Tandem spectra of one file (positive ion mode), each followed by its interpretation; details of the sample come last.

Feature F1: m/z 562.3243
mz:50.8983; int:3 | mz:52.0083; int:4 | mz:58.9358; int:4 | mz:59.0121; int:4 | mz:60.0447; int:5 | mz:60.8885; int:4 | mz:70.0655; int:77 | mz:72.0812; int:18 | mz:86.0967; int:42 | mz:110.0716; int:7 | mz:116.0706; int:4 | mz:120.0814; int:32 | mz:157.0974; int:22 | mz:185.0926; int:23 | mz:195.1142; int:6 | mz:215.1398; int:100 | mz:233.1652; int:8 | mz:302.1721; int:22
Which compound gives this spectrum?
Ion formula C28H44N5O7+; adduct and structure open. Class: Polypeptides. Confidence 1.00. Elutes at 3.1 min.
Annotated peaks: 60.0447: C2H6NO+ | 70.0655: C4H8N+ | 72.0812: C4H10N+ | 86.0967: C5H12N+ | 110.0716: C5H8N3+ | 116.0706: C5H10NO2+ | 120.0814: C8H10N+ | 157.0974: C7H13N2O2+ | 185.0926: C8H13N2O3+ | 215.1398: C10H19N2O3+ | 233.1652: C14H21N2O+ | 302.1721: C13H24N3O5+

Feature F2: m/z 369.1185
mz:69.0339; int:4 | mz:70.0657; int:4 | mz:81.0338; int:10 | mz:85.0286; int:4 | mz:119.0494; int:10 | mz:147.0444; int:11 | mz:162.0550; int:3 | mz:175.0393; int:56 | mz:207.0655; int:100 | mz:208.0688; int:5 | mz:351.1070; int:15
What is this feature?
Ion formula C17H21O9+; adduct and structure open. Class: Cinnamic acids and derivatives. Confidence 1.00. Elutes at 3.7 min.
Annotated peaks: 69.0339: C4H5O+ | 81.0338: C5H5O+ | 85.0286: C4H5O2+ | 119.0494: C8H7O+ | 147.0444: C9H7O2+ | 175.0393: C10H7O3+ | 207.0655: C11H11O4+ | 351.1070: C17H19O8+ (loss of H2O)

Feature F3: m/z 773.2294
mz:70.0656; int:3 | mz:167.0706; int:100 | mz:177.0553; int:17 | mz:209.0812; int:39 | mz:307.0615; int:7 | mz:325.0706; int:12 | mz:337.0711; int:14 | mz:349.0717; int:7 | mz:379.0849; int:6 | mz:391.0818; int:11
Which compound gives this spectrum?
Ion formula C37H41O18+; adduct and structure open. Class: Flavonoids. Confidence 1.00. Elutes at 3.1 min.
Annotated peaks: 167.0706: C9H11O3+ | 177.0553: C10H9O3+ | 209.0812: C11H13O4+ | 307.0615: C18H11O5+ | 325.0706: C18H13O6+ | 337.0711: C19H13O6+ | 349.0717: C20H13O6+ | 391.0818: C22H15O7+

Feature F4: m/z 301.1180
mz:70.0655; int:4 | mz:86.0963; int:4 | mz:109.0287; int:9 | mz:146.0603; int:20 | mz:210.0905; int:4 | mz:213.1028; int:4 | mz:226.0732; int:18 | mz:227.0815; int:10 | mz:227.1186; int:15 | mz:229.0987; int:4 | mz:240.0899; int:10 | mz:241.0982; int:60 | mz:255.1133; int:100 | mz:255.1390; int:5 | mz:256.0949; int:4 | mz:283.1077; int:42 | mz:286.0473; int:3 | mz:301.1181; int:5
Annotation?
Ion formula C16H17N2O4+; adduct and structure open. Confidence 1.00. Elutes at 3.2 min.
Annotated peaks: 109.0287: C6H5O2+ | 146.0603: C9H8NO+ | 213.1028: C13H13N2O+ (loss of C3H4O3) | 226.0732: C13H10N2O2+• | 227.0815: C13H11N2O2+ (loss of C3H6O2) | 227.1186: C14H15N2O+ (loss of C2H2O3) | 241.0982: C14H13N2O2+ (loss of C2H4O2) | 255.1133: C15H15N2O2+ (loss of CH2O2) | 283.1077: C16H15N2O3+ (loss of H2O) | 301.1181: precursor

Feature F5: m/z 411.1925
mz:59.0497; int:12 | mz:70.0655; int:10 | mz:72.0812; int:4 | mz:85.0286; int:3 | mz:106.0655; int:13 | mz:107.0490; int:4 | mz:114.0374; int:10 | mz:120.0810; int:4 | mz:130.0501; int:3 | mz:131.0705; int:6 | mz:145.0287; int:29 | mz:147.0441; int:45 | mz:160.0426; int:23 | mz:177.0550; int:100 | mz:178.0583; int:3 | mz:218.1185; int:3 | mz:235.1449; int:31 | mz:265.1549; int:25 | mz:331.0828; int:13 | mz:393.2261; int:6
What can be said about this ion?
Likely formula C23H26N2O5 ([M+H]+, ion C23H27N2O5+). Class: Cinnamic acids and derivatives. Confidence 0.93. Elutes at 3.7 min.
Structure candidates for C23H26N2O5 [M+H]+, most likely first: COc1cc(C=CC(=O)NCCCCNC(=O)C=Cc2ccc(O)cc2)ccc1O, p=0.52 | Coumaroyl feruloylputrescine, COc1cc(C=CC(=O)N(CCCCN)C(=O)C=Cc2ccc(O)cc2)ccc1O, p=0.06 | other, p=0.42
Annotated peaks: 59.0497: C3H7O+ | 70.0655: C4H8N+ | 106.0655: C7H8N+ | 107.0490: C7H7O+ | 131.0705: C6H11O3+ | 145.0287: C9H5O2+ | 147.0441: C9H7O2+ | 177.0550: C10H9O3+ | 235.1449: C13H19N2O2+ | 265.1549: C14H21N2O3+

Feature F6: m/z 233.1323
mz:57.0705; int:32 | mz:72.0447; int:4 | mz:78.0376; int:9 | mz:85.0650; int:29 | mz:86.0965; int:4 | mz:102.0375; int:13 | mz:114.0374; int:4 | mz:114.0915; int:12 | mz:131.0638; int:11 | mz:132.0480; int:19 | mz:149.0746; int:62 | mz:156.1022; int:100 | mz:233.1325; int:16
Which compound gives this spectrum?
Likely formula C10H20N2O2S ([M+H]+, ion C10H21N2O2S+). Class: Carboxylic acids and derivatives. Confidence 0.99. Elutes at 3.8 min.
Structure candidates for C10H20N2O2S [M+H]+, most likely first: CCC(C)C(=O)NCCC(=O)NCCS (in silico), p=0.15 | other, p=0.85
Annotated peaks: 57.0705: C4H9+ | 78.0376: C2H8NS+ | 85.0650: C5H9O+ | 102.0375: C4H8NS+ | 114.0915: C6H12NO+ | 131.0638: C5H11N2S+ | 132.0480: C5H10NOS+ | 149.0746: C5H13N2OS+ (loss of C5H8O) | 156.1022: C8H14NO2+ (loss of C2H7NS) | 233.1325: precursor

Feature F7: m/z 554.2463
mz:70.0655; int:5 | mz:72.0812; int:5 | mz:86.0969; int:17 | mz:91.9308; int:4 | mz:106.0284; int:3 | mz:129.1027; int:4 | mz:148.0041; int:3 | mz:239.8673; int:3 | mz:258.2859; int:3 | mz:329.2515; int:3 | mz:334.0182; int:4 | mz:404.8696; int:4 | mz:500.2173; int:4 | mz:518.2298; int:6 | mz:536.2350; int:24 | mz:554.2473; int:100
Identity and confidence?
C27H34FN7O3P+ fits the precursor and fragments; [M+H]+ of C27H33FN7O3P. Structure not assigned. Elutes at 3.8 min.
Annotated peaks: 70.0655: C4H8N+ | 72.0812: C4H10N+ | 86.0969: C5H12N+ | 554.2473: precursor

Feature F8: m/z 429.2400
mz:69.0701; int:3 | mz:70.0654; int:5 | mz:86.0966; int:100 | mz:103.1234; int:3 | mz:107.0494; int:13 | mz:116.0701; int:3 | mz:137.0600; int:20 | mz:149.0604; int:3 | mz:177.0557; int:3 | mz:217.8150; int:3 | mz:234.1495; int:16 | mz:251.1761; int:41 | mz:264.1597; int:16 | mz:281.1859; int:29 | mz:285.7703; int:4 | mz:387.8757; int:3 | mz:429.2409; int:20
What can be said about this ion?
Likely formula C24H32N2O5 ([M+H]+, ion C24H33N2O5+). Class: Phenols. Confidence 0.94. Elutes at 3.5 min.
Structure candidates for C24H32N2O5 [M+H]+, most likely first: COc1cc(CCC(=O)NCCCCCNC(=O)CCc2ccc(O)cc2)ccc1O (in silico), p=0.22 | other, p=0.78
Annotated peaks: 70.0654: C4H8N+ | 86.0966: C5H12N+ | 107.0494: C7H7O+ | 137.0600: C8H9O2+ | 234.1495: C14H20NO2+ | 251.1761: C14H23N2O2+ | 264.1597: C15H22NO3+ | 281.1859: C15H25N2O3+ | 429.2409: precursor

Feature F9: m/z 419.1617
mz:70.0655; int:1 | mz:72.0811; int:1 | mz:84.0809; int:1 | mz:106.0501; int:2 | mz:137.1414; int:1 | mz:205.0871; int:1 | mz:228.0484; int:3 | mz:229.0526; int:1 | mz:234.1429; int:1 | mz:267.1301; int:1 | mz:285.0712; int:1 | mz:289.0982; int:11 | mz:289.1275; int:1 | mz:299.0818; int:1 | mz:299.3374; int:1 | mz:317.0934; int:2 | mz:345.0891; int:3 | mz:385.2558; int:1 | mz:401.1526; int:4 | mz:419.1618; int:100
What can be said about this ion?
Likely formula C19H28N2O5S ([M+Na]+, ion C19H28N2NaO5S+). Confidence 0.91. Elutes at 3.8 min.
Structure candidates for C19H28N2O5S [M+Na]+, most likely first: CC(C)(CO)C(O)C(=O)NCCC(=O)NCCSC(=O)Cc1ccccc1 (in silico), p=0.21 | other, p=0.79
Annotated peaks: 70.0655: C4H8N+ | 72.0811: C4H10N+ | 84.0809: C5H10N+ | 106.0501: C3H8NO3+ | 205.0871: C12H13O3+ | 228.0484: C13H10NOS+ | 289.0982: C13H18N2NaO2S+ | 299.0818: C14H16N2NaO2S+ | 317.0934: C14H18N2NaO3S+ | 345.0891: C15H18N2NaO4S+ (loss of C4H10O) | 401.1526: C19H26N2NaO4S+ (loss of H2O) | 419.1618: precursor

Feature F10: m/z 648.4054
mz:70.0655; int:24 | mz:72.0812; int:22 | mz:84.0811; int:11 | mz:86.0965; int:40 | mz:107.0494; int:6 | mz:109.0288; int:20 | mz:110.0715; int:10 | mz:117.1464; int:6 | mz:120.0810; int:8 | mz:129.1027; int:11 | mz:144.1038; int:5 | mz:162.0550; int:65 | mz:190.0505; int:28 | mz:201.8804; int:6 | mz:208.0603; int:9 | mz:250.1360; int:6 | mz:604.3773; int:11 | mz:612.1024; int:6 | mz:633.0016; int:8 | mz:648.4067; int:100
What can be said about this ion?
Likely formula C30H55N7O7 ([M+Na]+, ion C30H55N7NaO7+). Class: Carboxylic acids and derivatives. This ion alone may not settle the call. Confidence 0.90. Elutes at 3.8 min.
Annotated peaks: 70.0655: C4H8N+ | 72.0812: C4H10N+ | 84.0811: C5H10N+ | 86.0965: C5H12N+ | 107.0494: C7H7O+ | 109.0288: C6H5O2+ | 110.0715: C5H8N3+ | 120.0810: C8H10N+ | 129.1027: C6H13N2O+ | 162.0550: C9H8NO2+ | 190.0505: C10H8NO3+ | 648.4067: precursor

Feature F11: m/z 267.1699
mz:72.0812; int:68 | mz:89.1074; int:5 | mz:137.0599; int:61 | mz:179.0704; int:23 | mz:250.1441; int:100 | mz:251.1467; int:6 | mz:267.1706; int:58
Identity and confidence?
Ion formula C14H23N2O3+; adduct and structure open. Class: Phenols. Confidence 1.00. Elutes at 3.3 min.
Annotated peaks: 72.0812: C4H10N+ | 89.1074: C4H13N2+ | 137.0599: C8H9O2+ | 179.0704: C10H11O3+ (loss of C4H12N2) | 250.1441: C14H20NO3+ (loss of NH3) | 267.1706: precursor

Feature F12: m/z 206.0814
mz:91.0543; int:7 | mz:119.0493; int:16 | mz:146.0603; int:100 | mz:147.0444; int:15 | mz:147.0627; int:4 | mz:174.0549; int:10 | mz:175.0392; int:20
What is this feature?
Likely formula C11H11NO3 ([M+H]+, ion C11H12NO3+). Confidence 0.94. Elutes at 3.1 min.
Structure candidates for C11H11NO3 [M+H]+, most likely first: Methyl oxindole-3-acetate, COC(=O)CC1C(=O)Nc2ccccc21, p=0.40 | other, p=0.60
Annotated peaks: 91.0543: C7H7+ | 119.0493: C8H7O+ (loss of C3H5NO2) | 146.0603: C9H8NO+ (loss of C2H4O2) | 147.0444: C9H7O2+ (loss of C2H5NO) | 174.0549: C10H8NO2+ (loss of CH4O) | 175.0392: C10H7O3+ (loss of CH5N)

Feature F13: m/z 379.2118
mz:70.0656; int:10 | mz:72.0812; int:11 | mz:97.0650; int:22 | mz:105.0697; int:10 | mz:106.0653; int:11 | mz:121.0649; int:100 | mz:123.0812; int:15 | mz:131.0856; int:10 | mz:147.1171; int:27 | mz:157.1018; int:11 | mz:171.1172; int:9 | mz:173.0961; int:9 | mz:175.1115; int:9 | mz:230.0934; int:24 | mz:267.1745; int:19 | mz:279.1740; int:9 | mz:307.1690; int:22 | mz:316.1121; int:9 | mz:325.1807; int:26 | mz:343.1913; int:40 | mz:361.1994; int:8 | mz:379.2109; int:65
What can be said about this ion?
Best formula C21H30O6 as [M+H]+; not identified further. Elutes at 3.4 min.
Annotated peaks: 97.0650: C6H9O+ | 105.0697: C8H9+ | 121.0649: C8H9O+ | 123.0812: C8H11O+ | 131.0856: C10H11+ | 147.1171: C11H15+ | 157.1018: C12H13+ | 171.1172: C13H15+ | 173.0961: C12H13O+ | 175.1115: C12H15O+ | 230.0934: C14H14O3+• | 267.1745: C19H23O+ | 279.1740: C20H23O+ | 307.1690: C21H23O2+ (loss of H8O4) | 325.1807: C21H25O3+ (loss of 3 H2O) | 343.1913: C21H27O4+ (loss of 2 H2O) | 379.2109: precursor

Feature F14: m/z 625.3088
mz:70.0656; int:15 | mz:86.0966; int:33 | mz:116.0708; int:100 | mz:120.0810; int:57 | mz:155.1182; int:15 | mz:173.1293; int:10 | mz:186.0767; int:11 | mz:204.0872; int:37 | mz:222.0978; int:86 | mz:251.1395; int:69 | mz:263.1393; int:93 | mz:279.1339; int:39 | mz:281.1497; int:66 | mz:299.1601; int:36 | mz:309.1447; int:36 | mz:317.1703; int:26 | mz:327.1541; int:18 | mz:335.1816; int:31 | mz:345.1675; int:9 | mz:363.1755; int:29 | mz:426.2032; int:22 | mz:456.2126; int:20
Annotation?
Likely formula C29H44N4O11 ([M+H]+, ion C29H45N4O11+). Confidence 0.94. Elutes at 3.1 min.
Structure candidates for C29H44N4O11 [M+H]+, most likely first: CCC(C)C(NC(=O)C(CO)NCC(=O)C(O)C(O)C(O)CO)C(=O)NC(Cc1ccccc1)C(=O)N1CCCC1C(=O)O (in silico), p=0.07 | CC(C)CC(NC(=O)C(CO)NCC(=O)C(O)C(O)C(O)CO)C(=O)NC(Cc1ccccc1)C(=O)N1CCCC1C(=O)O (in silico), p=0.05 | other, p=0.88
Annotated peaks: 70.0656: C4H8N+ | 86.0966: C5H12N+ | 116.0708: C5H10NO2+ | 120.0810: C8H10N+ | 155.1182: C8H15N2O+ | 173.1293: C8H17N2O2+ | 186.0767: C8H12NO4+ | 204.0872: C8H14NO5+ | 222.0978: C8H16NO6+ | 251.1395: C13H19N2O3+ | 263.1393: C14H19N2O3+ | 279.1339: C14H19N2O4+ | 281.1497: C14H21N2O4+ | 299.1601: C14H23N2O5+ | 309.1447: C15H21N2O5+ | 317.1703: C14H25N2O6+ | 335.1816: C14H27N2O7+ | 345.1675: C15H25N2O7+ | 363.1755: C15H27N2O8+ | 426.2032: C25H30O6+• | 456.2126: C21H32N2O9+•

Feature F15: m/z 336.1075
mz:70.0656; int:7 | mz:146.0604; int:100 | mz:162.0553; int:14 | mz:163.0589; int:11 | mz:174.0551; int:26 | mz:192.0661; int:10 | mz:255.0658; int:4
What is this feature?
Ion formula C16H18NO7+; adduct and structure open. Confidence 1.00. Elutes at 3.2 min.
Annotated peaks: 70.0656: C4H8N+ | 146.0604: C9H8NO+ | 162.0553: C9H8NO2+ | 174.0551: C10H8NO2+ | 192.0661: C10H10NO3+ | 255.0658: C15H11O4+ (loss of CH7NO3)

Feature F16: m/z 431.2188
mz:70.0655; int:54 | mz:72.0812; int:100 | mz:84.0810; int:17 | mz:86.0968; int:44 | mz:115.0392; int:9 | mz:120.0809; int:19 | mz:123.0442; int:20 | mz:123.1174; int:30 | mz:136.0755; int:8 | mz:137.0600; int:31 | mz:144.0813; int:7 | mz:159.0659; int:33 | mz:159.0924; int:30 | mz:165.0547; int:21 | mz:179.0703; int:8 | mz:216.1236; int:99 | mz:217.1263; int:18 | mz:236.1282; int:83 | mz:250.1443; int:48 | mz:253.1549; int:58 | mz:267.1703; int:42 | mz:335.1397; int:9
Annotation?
Likely formula C23H30N2O6 ([M+H]+, ion C23H31N2O6+). Class: Phenols. Confidence 0.93. Elutes at 3.0 min.
Structure candidates for C23H30N2O6 [M+H]+, most likely first: COc1cc(CCC(=O)NCCCCNC(=O)CCc2ccc(O)c(O)c2)ccc1O (in silico), p=0.18 | other, p=0.82
Annotated peaks: 70.0655: C4H8N+ | 72.0812: C4H10N+ | 84.0810: C5H10N+ | 86.0968: C5H12N+ | 115.0392: C5H7O3+ | 120.0809: C8H10N+ | 123.0442: C7H7O2+ | 123.1174: C9H15+ | 136.0755: C8H10NO+ | 137.0600: C8H9O2+ | 144.0813: C10H10N+ | 159.0659: C7H11O4+ | 159.0924: C10H11N2+ | 165.0547: C9H9O3+ | 179.0703: C10H11O3+ | 216.1236: C10H18NO4+ | 236.1282: C13H18NO3+ | 250.1443: C14H20NO3+ | 253.1549: C13H21N2O3+ | 267.1703: C14H23N2O3+ | 335.1397: C20H19N2O3+ (loss of C3H12O3)

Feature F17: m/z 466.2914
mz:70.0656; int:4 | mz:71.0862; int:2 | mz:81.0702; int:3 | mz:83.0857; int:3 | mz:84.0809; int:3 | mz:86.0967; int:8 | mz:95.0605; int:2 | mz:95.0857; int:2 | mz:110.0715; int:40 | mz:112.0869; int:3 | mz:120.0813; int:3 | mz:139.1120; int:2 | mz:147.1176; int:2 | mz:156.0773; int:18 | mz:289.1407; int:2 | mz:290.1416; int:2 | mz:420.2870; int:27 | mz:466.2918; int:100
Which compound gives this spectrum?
Ion formula probably C24H40N3O6+. Confidence 0.64. Elutes at 3.8 min.
Annotated peaks: 70.0656: C4H8N+ | 71.0862: C5H11+ | 81.0702: C6H9+ | 83.0857: C6H11+ | 84.0809: C5H10N+ | 86.0967: C5H12N+ | 95.0605: C5H7N2+ | 95.0857: C7H11+ | 110.0715: C5H8N3+ | 112.0869: C5H10N3+ | 120.0813: C8H10N+ | 139.1120: C9H15O+ | 147.1176: C11H15+ | 156.0773: C6H10N3O2+ | 289.1407: C12H21N2O6+ | 420.2870: C23H38N3O4+ (loss of CH2O2) | 466.2918: precursor

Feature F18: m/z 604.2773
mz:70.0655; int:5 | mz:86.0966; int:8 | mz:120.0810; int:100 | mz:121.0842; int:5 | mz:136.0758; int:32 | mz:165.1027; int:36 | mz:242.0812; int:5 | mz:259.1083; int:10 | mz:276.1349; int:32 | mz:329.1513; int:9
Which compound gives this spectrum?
Likely formula C32H37N5O7 ([M+H]+, ion C32H38N5O7+). Class: Polypeptides. Confidence 0.99. Elutes at 3.2 min.
Structure candidates for C32H37N5O7 [M+H]+, most likely first: NC(=O)CCC(NC(=O)C(N)Cc1ccccc1)C(=O)NC(Cc1ccc(O)cc1)C(=O)NC(Cc1ccccc1)C(=O)O (in silico), p=0.22 | other, p=0.78
Annotated peaks: 70.0655: C4H8N+ | 86.0966: C5H12N+ | 120.0810: C8H10N+ | 136.0758: C8H10NO+ | 165.1027: C9H13N2O+ | 242.0812: C14H12NO3+ | 259.1083: C14H15N2O3+ | 276.1349: C14H18N3O3+ | 329.1513: C18H21N2O4+

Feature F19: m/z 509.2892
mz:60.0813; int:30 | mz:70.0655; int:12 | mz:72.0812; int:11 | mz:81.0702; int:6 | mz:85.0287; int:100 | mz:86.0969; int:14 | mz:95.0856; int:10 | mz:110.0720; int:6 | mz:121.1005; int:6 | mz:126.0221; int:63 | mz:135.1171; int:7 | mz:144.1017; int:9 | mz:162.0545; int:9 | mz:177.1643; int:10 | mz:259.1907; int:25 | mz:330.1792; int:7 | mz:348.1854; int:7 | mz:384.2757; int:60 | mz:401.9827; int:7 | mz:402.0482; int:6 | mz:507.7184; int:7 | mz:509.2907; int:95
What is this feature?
Likely formula C23H44N2O8S ([M+H]+, ion C23H45N2O8S+). Class: Fatty Acyls. Confidence 0.93. Elutes at 3.8 min.
Structure candidates for C23H44N2O8S [M+H]+, most likely first: C[N+](C)(C)CC(CC(=O)[O-])OC(=O)CCCCCCCCCCCCC(=O)NCCS(=O)(=O)O (in silico), p=0.22 | other, p=0.78
Annotated peaks: 60.0813: C3H10N+ | 70.0655: C4H8N+ | 72.0812: C4H10N+ | 81.0702: C6H9+ | 85.0287: C4H5O2+ | 86.0969: C5H12N+ | 95.0856: C7H11+ | 121.1005: C9H13+ | 126.0221: C2H8NO3S+ | 135.1171: C10H15+ | 144.1017: C7H14NO2+ | 162.0545: C9H8NO2+ | 177.1643: C13H21+ | 259.1907: C14H27O4+ | 348.1854: C16H30NO5S+ | 384.2757: C21H38NO5+ | 509.2907: precursor

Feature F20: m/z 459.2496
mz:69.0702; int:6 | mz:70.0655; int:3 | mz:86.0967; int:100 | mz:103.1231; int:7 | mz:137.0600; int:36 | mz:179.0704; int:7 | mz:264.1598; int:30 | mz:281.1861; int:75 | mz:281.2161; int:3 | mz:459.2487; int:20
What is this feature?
Likely formula C25H34N2O6 ([M+H]+, ion C25H35N2O6+). Class: Phenols. Confidence 0.99. Elutes at 3.6 min.
Structure candidates for C25H34N2O6 [M+H]+, most likely first: COc1cc(CCC(=O)NCCCCCNC(=O)CCc2ccc(O)c(OC)c2)ccc1O (in silico), p=0.16 | COc1ccc(CCC(=O)NCCCCCNC(=O)CCc2ccc(OC)c(O)c2)cc1O (in silico), p=0.04 | other, p=0.80
Annotated peaks: 69.0702: C5H9+ | 86.0967: C5H12N+ | 103.1231: C5H15N2+ | 137.0600: C8H9O2+ | 179.0704: C10H11O3+ | 264.1598: C15H22NO3+ | 281.1861: C15H25N2O3+ | 459.2487: precursor

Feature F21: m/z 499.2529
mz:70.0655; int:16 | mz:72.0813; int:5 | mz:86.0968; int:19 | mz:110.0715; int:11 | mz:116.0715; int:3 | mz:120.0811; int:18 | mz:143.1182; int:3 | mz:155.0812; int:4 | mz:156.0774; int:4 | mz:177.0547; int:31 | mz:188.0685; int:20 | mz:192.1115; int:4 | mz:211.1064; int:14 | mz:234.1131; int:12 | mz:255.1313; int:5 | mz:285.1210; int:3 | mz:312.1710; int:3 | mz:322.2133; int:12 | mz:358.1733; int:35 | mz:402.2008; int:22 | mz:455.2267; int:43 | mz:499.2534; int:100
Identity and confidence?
Likely formula C24H36N4O6 ([M+Na]+, ion C24H36N4NaO6+). Confidence 0.94. Elutes at 3.1 min.
Structure candidates for C24H36N4O6 [M+Na]+, most likely first: CCC(C)C(N)C(=O)NC(C(=O)NC(Cc1ccccc1)C(=O)N1CCCC1C(=O)O)C(C)O (in silico), p=0.10 | CCC(C)C(NC(=O)C(N)C(C)O)C(=O)NC(Cc1ccccc1)C(=O)N1CCCC1C(=O)O (in silico), p=0.04 | other, p=0.86
Annotated peaks: 70.0655: C4H8N+ | 72.0813: C4H10N+ | 86.0968: C5H12N+ | 110.0715: C5H8N3+ | 116.0715: C5H10NO2+ | 120.0811: C8H10N+ | 143.1182: C7H15N2O+ | 155.0812: C7H11N2O2+ | 156.0774: C6H10N3O2+ | 177.0547: C10H9O3+ | 188.0685: C9H11NNaO2+ | 192.1115: C8H15N3NaO+ | 211.1064: C8H16N2NaO3+ | 234.1131: C13H16NO3+ | 312.1710: C18H22N3O2+ | 358.1733: C17H25N3NaO4+ | 402.2008: C19H29N3NaO5+ (loss of C5H7NO) | 455.2267: C22H32N4NaO5+ (loss of C2H4O) | 499.2534: precursor

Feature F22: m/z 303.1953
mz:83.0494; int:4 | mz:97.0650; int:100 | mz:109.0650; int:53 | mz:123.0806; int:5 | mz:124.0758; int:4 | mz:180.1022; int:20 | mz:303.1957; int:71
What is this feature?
Ion formula C19H27O3+; adduct and structure open. Confidence 1.00. Elutes at 3.5 min.
Annotated peaks: 83.0494: C5H7O+ | 97.0650: C6H9O+ | 109.0650: C7H9O+ | 123.0806: C8H11O+ | 303.1957: precursor

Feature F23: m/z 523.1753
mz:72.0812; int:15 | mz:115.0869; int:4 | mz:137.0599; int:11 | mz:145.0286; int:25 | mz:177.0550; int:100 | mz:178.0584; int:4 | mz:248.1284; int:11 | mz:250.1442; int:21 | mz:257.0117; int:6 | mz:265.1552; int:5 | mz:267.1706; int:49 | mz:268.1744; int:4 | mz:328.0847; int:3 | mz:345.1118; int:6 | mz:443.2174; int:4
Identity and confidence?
Likely formula C24H30N2O9S ([M+H]+, ion C24H31N2O9S+). Class: Cinnamic acids and derivatives. Confidence 0.97. Elutes at 3.2 min.
Structure candidates for C24H30N2O9S [M+H]+, most likely first: COc1cc(CCC(=O)NCCCCNC(=O)C=Cc2ccc(OS(=O)(=O)O)c(OC)c2)ccc1O (in silico), p=0.18 | other, p=0.82
Annotated peaks: 72.0812: C4H10N+ | 137.0599: C8H9O2+ | 145.0286: C9H5O2+ | 177.0550: C10H9O3+ | 248.1284: C14H18NO3+ | 250.1442: C14H20NO3+ | 257.0117: C10H9O6S+ | 265.1552: C14H21N2O3+ | 267.1706: C14H23N2O3+

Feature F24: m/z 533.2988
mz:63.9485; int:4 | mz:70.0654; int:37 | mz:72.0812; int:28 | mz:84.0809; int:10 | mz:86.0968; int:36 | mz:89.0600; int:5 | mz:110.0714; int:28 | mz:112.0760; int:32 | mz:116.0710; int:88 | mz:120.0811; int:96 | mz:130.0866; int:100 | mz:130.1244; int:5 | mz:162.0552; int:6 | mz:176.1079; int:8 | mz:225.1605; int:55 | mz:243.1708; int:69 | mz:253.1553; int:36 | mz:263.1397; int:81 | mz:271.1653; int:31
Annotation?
Ion formula C27H41N4O7+; adduct and structure open. Confidence 0.96. Elutes at 3.0 min.
Annotated peaks: 70.0654: C4H8N+ | 72.0812: C4H10N+ | 84.0809: C5H10N+ | 86.0968: C5H12N+ | 110.0714: C5H8N3+ | 112.0760: C6H10NO+ | 116.0710: C5H10NO2+ | 120.0811: C8H10N+ | 130.0866: C6H12NO2+ | 162.0552: C9H8NO2+ | 176.1079: C11H14NO+ | 225.1605: C12H21N2O2+ | 243.1708: C12H23N2O3+ | 253.1553: C13H21N2O3+ | 263.1397: C14H19N2O3+ | 271.1653: C13H23N2O4+

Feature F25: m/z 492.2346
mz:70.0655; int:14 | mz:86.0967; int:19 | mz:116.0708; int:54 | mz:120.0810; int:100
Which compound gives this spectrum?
Ion formula C24H34N3O8+; adduct and structure open. Class: Carboxylic acids and derivatives. Confidence 0.99. Elutes at 3.8 min.
Annotated peaks: 70.0655: C4H8N+ | 86.0967: C5H12N+ | 116.0708: C5H10NO2+ | 120.0810: C8H10N+

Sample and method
Species: Mus musculus
MS platform: Q Exactive
Study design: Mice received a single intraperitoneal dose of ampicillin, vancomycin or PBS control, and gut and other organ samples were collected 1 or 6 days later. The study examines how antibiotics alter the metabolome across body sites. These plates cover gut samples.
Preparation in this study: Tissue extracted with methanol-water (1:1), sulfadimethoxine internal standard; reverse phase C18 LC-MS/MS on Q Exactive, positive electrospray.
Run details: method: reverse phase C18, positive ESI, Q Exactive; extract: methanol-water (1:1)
Title: ABX 3D Mouse Plates 1-16
Tags: 3DMouse
Repository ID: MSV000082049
